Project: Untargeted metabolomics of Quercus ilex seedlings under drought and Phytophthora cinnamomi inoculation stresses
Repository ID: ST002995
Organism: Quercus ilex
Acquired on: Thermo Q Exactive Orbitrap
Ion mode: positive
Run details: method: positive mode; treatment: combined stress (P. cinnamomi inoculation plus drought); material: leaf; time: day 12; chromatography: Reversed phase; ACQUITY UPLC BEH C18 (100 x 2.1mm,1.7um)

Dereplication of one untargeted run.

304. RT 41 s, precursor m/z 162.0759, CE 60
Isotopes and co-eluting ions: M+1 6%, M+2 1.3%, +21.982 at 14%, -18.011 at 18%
m/z 53.9392 8; 56.0496 25 (C3H6N+ (loss of C3H6O4)); 57.9349 20; 58.9427 22; 70.0651 9 (C4H8N+ (loss of C2H4O4)); 74.0600 100 (C3H8NO+ (loss of C3H4O3)); 84.0443 49 (C4H6NO+ (loss of C2H6O3)); 102.0549 28 (C4H8NO2+ (loss of C2H4O2)); 116.0705 14 (C5H10NO2+ (loss of CH2O2)); 116.9719 58; 117.9796 39; 120.0655 58 (C4H10NO3+ (loss of C2H2O)); 130.0499 17 (C5H8NO3+ (loss of CH4O)); 144.0656 8 (C6H10NO3+ (loss of H2O))
Annotation: C6H12NO4+; most likely C6H11NO4 as [M+H]+. No structure assigned. Likely class: Carboxylic acids and derivatives.
Chance of each structure for C6H11NO4 [M+H]+: N-acetyl-threonine, CC(=O)NC(C(=O)O)C(C)O: 0.21 | something else: 0.79

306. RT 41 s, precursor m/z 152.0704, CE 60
m/z 58.0652 21; 59.0730 14; 65.0386 5 (C5H5+ (loss of C3H5NO2)); 79.0541 14 (C6H7+ (loss of C2H3NO2)); 80.0493 6 (C5H6N+ (loss of C3H4O2)); 81.0572 6; 84.9596 5; 94.0650 5 (C6H8N+ (loss of C2H2O2)); 95.0491 9 (C6H7O+ (loss of C2H3NO)); 105.0446 12; 106.0650 11 (C7H8N+ (loss of CH2O2)); 124.0758 10 (C7H10NO+ (loss of CO)); 134.0599 100 (C8H8NO+ (loss of H2O)); 152.0704 24 (C8H10NO2+ (precursor))
Annotation: Composition C8H10NO2+; not identified further.

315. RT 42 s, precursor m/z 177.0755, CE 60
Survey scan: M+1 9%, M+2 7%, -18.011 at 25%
m/z 53.0388 11 (C4H5+ (loss of C3H8O5)); 55.9345 54; 57.0336 100 (C3H5O+ (loss of C4H8O4)); 59.0492 26 (C3H7O+ (loss of C4H6O4)); 69.0335 13 (C4H5O+ (loss of C3H8O4)); 71.0491 52 (C4H7O+ (loss of C3H6O4)); 72.9371 22; 73.0284 87 (C3H5O2+ (loss of C4H8O3)); 90.9476 14; 99.0439 61 (C5H7O2+ (loss of C2H6O3)); 113.0594 17 (C6H9O2+ (loss of CH2O2 + H2O)); 114.9716 17; 117.0545 73 (C5H9O3+ (loss of C2H4O2)); 127.0390 12 (C6H7O3+ (loss of CH6O2))
Annotation: C7H13O5+; most likely C7H12O5 as [M+H]+. No structure assigned.

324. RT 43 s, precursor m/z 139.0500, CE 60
m/z 65.0385 22 (C5H5+ (loss of CH2N2O2)); 66.0337 9 (C4H4N+ (loss of C2H3NO2)); 68.9970 61 (C3HO2+ (loss of C3H6N2)); 78.9969 8; 83.0490 6 (C5H7O+ (loss of CN2O)); 84.9596 12; 93.0336 8; 93.0447 48 (C5H5N2+ (loss of CH2O2)); 95.0490 17; 97.0075 13; 111.0076 15; 111.0231 17; 111.0440 8; 121.0395 100 (C6H5N2O+ (loss of H2O))
Annotation: C6H7N2O2+; most likely C6H6N2O2 as [M+H]+. No structure assigned.
Chance of each structure for C6H6N2O2 [M+H]+: Urocanic acid, O=C(O)C=Cc1cnc[nH]1: 0.30 | 1H-1,4-diazepine-6-carboxylic acid, O=C(O)C1=CNC=CN=C1: 0.30 | 1H-diazepine-5-carboxylic acid, O=C(O)C1=CC=NNC=C1: 0.10 | 2-methanimidoyl-1H-pyrrole-3-carboxylic acid, N=Cc1[nH]ccc1C(=O)O: 0.06 | 1H-diazepine-4-carboxylic acid, O=C(O)C1=CC=CNN=C1: 0.04 | something else: 0.20

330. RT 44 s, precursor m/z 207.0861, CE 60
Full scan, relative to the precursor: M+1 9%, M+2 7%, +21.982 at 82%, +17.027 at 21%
m/z 55.0544 30 (C4H7+ (loss of C4H8O6)); 65.0385 74 (C5H5+ (loss of C3H10O6)); 69.0334 35 (C4H5O+ (loss of C4H10O5)); 71.0491 57 (C4H7O+ (loss of C4H8O5)); 83.0490 96 (C5H7O+ (loss of C3H8O5)); 93.0334 68 (C6H5O+ (loss of C2H10O5)); 94.0411 21 (C6H6O+•); 97.0282 24 (C5H5O2+ (loss of C3H10O4)); 109.0646 32 (C7H9O+ (loss of CH6O5)); 111.0440 100 (C6H7O2+ (loss of C2H8O4)); 121.0283 31 (C7H5O2+ (loss of CH10O4)); 125.0598 30 (C7H9O2+ (loss of CH6O4)); 139.0387 24 (C7H7O3+ (loss of CH8O3)); 153.0542 39 (C8H9O3+ (loss of 3 H2O))
Annotation: C8H15O6+; most likely C8H14O6 as [M+H]+. No structure assigned. Likely class: Organooxygen compounds.
Chance of each structure for C8H14O6 [M+H]+: COC(=O)C1(O)CC(O)C(O)C(O)C1: 0.40 | 1,3,4-trihydroxy-5-methoxycyclohexane-1-carboxylic acid, COC1CC(O)(C(=O)O)CC(O)C1O: 0.11 | something else: 0.49

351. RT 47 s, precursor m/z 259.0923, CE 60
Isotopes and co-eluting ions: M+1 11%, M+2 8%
m/z 56.0496 7 (C3H6N+); 84.0443 100 (C4H6NO+ (loss of C6H9NO5)); 100.0215 6; 130.0498 55 (C5H8NO3+ (loss of C5H7NO3)); 146.0267 3
Annotation: Composition C10H15N2O6+; not identified further. Likely class: Carboxylic acids and derivatives.

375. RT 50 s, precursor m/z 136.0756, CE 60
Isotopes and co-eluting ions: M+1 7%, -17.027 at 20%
m/z 65.0385 8 (C5H5+ (loss of C3H5NO)); 91.0542 100 (C7H7+ (loss of CH3NO)); 107.0491 11 (C7H7O+ (loss of CH3N)); 109.0106 5; 119.0491 19 (C8H7O+ (loss of NH3)); 136.0757 21 (C8H10NO+ (precursor))
Annotation: Composition C8H10NO+; not identified further. Likely class: Phenols.

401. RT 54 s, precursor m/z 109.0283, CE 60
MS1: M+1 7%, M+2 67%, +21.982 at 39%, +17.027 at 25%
m/z 53.0387 35 (C4H5+ (loss of C2O2)); 55.0180 4 (C3H3O+ (loss of C3H2O)); 67.0541 12; 72.9371 30; 79.0542 5; 81.0334 100 (C5H5O+ (loss of CO)); 81.0698 9; 90.9476 25; 94.0415 6; 109.0283 26 (C6H5O2+ (precursor))
Annotation: Composition C6H5O2+; not identified further.
Chance of each structure: 5-Hydroxymethyl-2-furancarboxaldehyde, O=Cc1ccc(CO)o1 as [M+H-H2O]+: 0.09 | pyrylium-3-carbaldehyde, O=Cc1ccc[o+]c1 as [M]+: 0.04 | 1,4-benzoquinone, O=C1C=CC(=O)C=C1 as [M+H]+: 0.04 | 4-oxohexa-2,5-dienoic acid, C=CC(=O)C=CC(=O)O as [M+H-H2O]+: 0.04 | something else: 0.79

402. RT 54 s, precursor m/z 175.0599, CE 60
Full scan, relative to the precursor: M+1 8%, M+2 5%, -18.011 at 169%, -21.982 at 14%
m/z 55.0543 26 (C4H7+ (loss of C3H4O5)); 65.0385 42 (C5H5+ (loss of C2H6O5)); 67.0541 40 (C5H7+ (loss of C2H4O5)); 68.9971 26 (C3HO2+ (loss of C4H10O3)); 69.0334 62 (C4H5O+ (loss of C3H6O4)); 83.0490 100 (C5H7O+ (loss of C2H4O4)); 85.0282 24 (C4H5O2+ (loss of C3H6O3)); 93.0334 27 (C6H5O+ (loss of CH6O4)); 95.0490 54 (C6H7O+ (loss of CH4O4)); 97.0283 32 (C5H5O2+ (loss of C2H6O3)); 111.0439 65 (C6H7O2+ (loss of CH2O2 + H2O)); 116.9718 19; 132.9783 21; 139.0389 26 (C7H7O3+ (loss of 2 H2O))
Annotation: Precursor ion composition C7H11O5+; no structure assigned.

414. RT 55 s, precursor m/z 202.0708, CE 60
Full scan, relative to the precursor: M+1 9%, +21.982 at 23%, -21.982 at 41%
m/z 55.0543 14 (C4H7+ (loss of C4H5NO5)); 65.0386 10 (C5H5+ (loss of C3H7NO5)); 67.0542 37 (C5H7+ (loss of C3H5NO5)); 71.0492 8 (C4H7O+ (loss of C4H5NO4)); 82.0650 20 (C5H8N+ (loss of C3H4O5)); 83.0490 61 (C5H7O+ (loss of C3H5NO4)); 84.0444 19 (C4H6NO+ (loss of C4H6O4)); 100.0393 7 (C4H6NO2+ (loss of C4H6O3)); 110.0600 22 (C6H8NO+ (loss of C2H4O4)); 111.0440 73 (C6H7O2+ (loss of C2H5NO3)); 128.0707 10 (C6H10NO2+ (loss of C2H2O3)); 139.0387 8 (C7H7O3+ (loss of CH5NO2)); 156.0654 100 (C7H10NO3+ (loss of CH2O2)); 157.0492 25 (C7H9O4+ (loss of CH3NO))
Annotation: Composition C8H12NO5+; not identified further.

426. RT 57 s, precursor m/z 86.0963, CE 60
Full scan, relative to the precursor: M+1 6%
m/z 53.0024 4; 56.0496 20 (C3H6N+ (loss of C2H6)); 57.0574 44; 58.0651 9 (C3H8N+ (loss of C2H4)); 69.0334 4; 69.0698 97 (C5H9+ (loss of NH3)); 86.0963 100 (C5H12N+ (precursor))
Annotation: Composition C5H12N+; not identified further. Possibly formed in the source.

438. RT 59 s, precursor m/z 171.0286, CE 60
m/z 69.0335 11 (C4H5O+ (loss of C3H2O4)); 79.0178 28 (C5H3O+ (loss of C2H4O4)); 81.0334 100 (C5H5O+ (loss of C2H2O4)); 97.0284 12 (C5H5O2+ (loss of C2H2O3)); 107.0127 78; 109.0283 56 (C6H5O2+ (loss of CH2O3)); 114.9708 10; 125.0232 30 (C6H5O3+ (loss of CH2O2)); 127.0389 42 (C6H7O3+ (loss of CO2)); 128.9866 10; 143.0022 10; 153.0181 46 (C7H5O4+ (loss of H2O)); 157.0180 10; 171.0280 19 (C7H7O5+ (precursor))
Annotation: [M+H]+ of C7H6O5. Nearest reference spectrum Gallic acid, O=C(O)c1cc(O)c(O)c(O)c1; the fit is partial, so an isomer is as likely. Compound class: Benzenoids / Benzene and substituted derivatives.

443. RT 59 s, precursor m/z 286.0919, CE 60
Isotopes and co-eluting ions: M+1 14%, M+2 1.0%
m/z 78.0338 7 (C5H4N+); 80.0494 16 (C5H6N+); 96.0443 10 (C5H6NO+ (loss of C7H10O6)); 106.0286 5 (C6H4NO+ (loss of C6H12O6)); 124.0393 100 (C6H6NO2+ (loss of C6H10O5)); 286.0921 10 (C12H16NO7+ (precursor))
Annotation: Composition C12H16NO7+; not identified further. Likely class: Pyridines and derivatives.

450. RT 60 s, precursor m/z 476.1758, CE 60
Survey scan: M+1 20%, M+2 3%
m/z 69.0698 15 (C5H9+); 86.0963 100 (C5H12N+); 132.1018 32 (C6H14NO2+); 153.0183 8 (C7H5O4+)
Annotation: Tentative composition C20H30NO12+. Likely class: Carboxylic acids and derivatives.

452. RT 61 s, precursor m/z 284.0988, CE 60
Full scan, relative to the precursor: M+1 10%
m/z 110.0348 13 (C4H4N3O+ (loss of C6H10N2O4)); 128.0455 5 (C4H6N3O2+ (loss of C6H8N2O3)); 135.0300 24 (C5H3N4O+ (loss of C5H11NO4)); 152.0567 100 (C5H6N5O+ (loss of C5H8O4)); 153.0407 26 (C5H5N4O2+ (loss of C5H9NO3))
Annotation: C10H14N5O5+; most likely C10H13N5O5 as [M+H]+. No structure assigned. Likely class: Purine nucleosides.
Chance of each structure for C10H13N5O5 [M+H]+: Guanosine, Nc1nc2c(ncn2C2OC(CO)C(O)C2O)c(=O)[nH]1: 0.43 | something else: 0.57

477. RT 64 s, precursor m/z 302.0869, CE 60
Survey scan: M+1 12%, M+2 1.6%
m/z 69.0334 5 (C4H5O+); 78.0337 6 (C5H4N+); 85.0283 8 (C4H5O2+); 94.0287 3; 97.0282 3; 122.0236 7 (C6H4NO2+ (loss of C6H12O6)); 140.0341 100 (C6H6NO3+ (loss of C6H10O5))
Annotation: Composition C12H16NO8+; not identified further.

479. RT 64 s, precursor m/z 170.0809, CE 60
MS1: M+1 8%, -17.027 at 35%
m/z 56.0496 38 (C3H6N+ (loss of C5H6O3)); 68.0494 17 (C4H6N+ (loss of C4H6O3)); 81.0335 13 (C5H5O+ (loss of C3H7NO2)); 84.0443 100 (C4H6NO+ (loss of C4H6O2)); 93.0574 22 (C6H7N+•); 96.0807 83 (C6H10N+ (loss of C2H2O3)); 107.0128 13; 109.0286 11 (C6H5O2+ (loss of C2H7NO)); 124.0758 45 (C7H10NO+ (loss of CH2O2)); 134.0601 23 (C8H8NO+ (loss of 2 H2O)); 142.0865 25 (C7H12NO2+ (loss of CO)); 152.0707 18 (C8H10NO2+ (loss of H2O)); 153.0179 13; 170.0813 72 (C8H12NO3+ (precursor))
Annotation: Composition C8H12NO3+; not identified further.

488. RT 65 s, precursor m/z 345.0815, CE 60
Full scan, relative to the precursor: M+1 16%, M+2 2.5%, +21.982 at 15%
m/z 79.0178 30 (C5H3O+); 81.0334 7 (C5H5O+); 83.0491 5 (C5H7O+); 97.0283 5 (C5H5O2+); 107.0126 11; 109.0283 4; 125.0233 6 (C6H5O3+); 127.0389 3; 143.0338 9 (C6H7O4+); 153.0183 100 (C7H5O4+ (loss of C7H12O6)); 153.0295 16
Annotation: Composition C14H17O10+; not identified further. Likely class: Organooxygen compounds.

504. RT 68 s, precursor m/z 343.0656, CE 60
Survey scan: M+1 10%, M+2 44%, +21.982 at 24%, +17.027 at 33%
m/z 55.0545 23 (C4H7+); 65.0386 33 (C5H5+); 67.0542 26 (C5H7+); 69.0334 11 (C4H5O+); 83.0491 90 (C5H7O+); 85.0283 33 (C4H5O2+); 93.0334 27 (C6H5O+); 95.0491 20 (C6H7O+); 105.0448 12; 111.0440 100 (C6H7O2+); 113.0234 13 (C5H5O3+); 129.0547 28 (C6H9O3+); 139.0392 26 (C7H7O3+); 157.0496 10 (C7H9O4+ (loss of C7H6O6))
Annotation: Level 4: C14H15O10+.

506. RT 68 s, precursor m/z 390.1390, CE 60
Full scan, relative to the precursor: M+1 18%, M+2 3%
m/z 79.0181 15 (C5H3O+); 86.0723 11; 94.0235 8; 121.0401 13; 143.0343 12 (C6H7O4+); 149.0234 36 (C8H5O3+); 153.0182 100 (C7H5O4+)
Annotation: Tentative composition C16H24NO10+.
